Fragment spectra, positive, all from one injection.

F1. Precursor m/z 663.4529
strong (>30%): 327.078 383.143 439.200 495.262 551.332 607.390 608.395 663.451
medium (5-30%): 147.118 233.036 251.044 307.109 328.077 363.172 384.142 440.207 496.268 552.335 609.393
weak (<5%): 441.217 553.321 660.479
Tentative: Tris(2,4-di-tert-butylphenyl)phosphate (C42H63O4P, [M+H]+), CC(C)(C)c1ccc(OP(=O)(Oc2ccc(C(C)(C)C)cc2C(C)(C)C)Oc2ccc(C(C)(C)C)cc2C(C)(C)C)c(C(C)(C)C)c1, or a close isomer. Class: Organic acids and derivatives / Organic phosphoric acids and derivatives. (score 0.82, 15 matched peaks). Observed at 564 s.
Peak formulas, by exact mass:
663.451 = C42H64O4P+ (precursor)
607.390 = C38H56O4P+
439.200 = C26H32O4P+
383.143 = C22H24O4P+

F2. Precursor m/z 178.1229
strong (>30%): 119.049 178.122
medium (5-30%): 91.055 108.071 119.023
Composition C11H16NO+; not identified further. Observed at 607 s.
Peak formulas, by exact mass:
178.122 = C11H16NO+ (precursor)
119.049 = C8H7O+
91.055 = C7H7+

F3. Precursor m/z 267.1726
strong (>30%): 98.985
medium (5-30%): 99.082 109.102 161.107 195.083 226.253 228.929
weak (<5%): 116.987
Ion C12H28O4P+, likely [M+H]+ of C12H27O4P; structure open. Class: Organic phosphoric acids and derivatives. Observed at 696 s.
Chance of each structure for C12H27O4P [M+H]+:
Tributyl phosphate, CCCCOP(=O)(OCCCC)OCCCC: 0.21
Triisobutyl phosphate, CC(C)COP(=O)(OCC(C)C)OCC(C)C: 0.05
none of these: 0.74
Peak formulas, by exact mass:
109.102 = C8H13+
98.985 = H4O4P+

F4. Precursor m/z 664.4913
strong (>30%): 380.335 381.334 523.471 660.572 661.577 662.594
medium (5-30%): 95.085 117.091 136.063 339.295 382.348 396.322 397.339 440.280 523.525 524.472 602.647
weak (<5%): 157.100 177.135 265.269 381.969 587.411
phosphatidylethanolamine; PE 30:0; C35H70NO8P; [M+H]+. Observed at 720 s.
Peak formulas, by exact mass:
523.471 = C33H63O4+
396.322 = C20H47NO4P+
381.334 = C24H45O3+
117.091 = C6H13O2+
95.085 = C7H11+

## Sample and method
Organism: Homo sapiens
MS platform: maXis
Material: feces (swab extract)
Extract: 90% ethanol
Dataset: AMG 500 09202016
Repository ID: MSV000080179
